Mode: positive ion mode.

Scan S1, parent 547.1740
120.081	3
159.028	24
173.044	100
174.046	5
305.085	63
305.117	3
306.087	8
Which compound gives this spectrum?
Unassigned. Observed at 33 s.

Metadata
Sample origin: Homo sapiens
Acquired on: Q Exactive
Method: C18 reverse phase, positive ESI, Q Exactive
Time: day 3
Extract: ethanol-water (9:1)
Material: feces
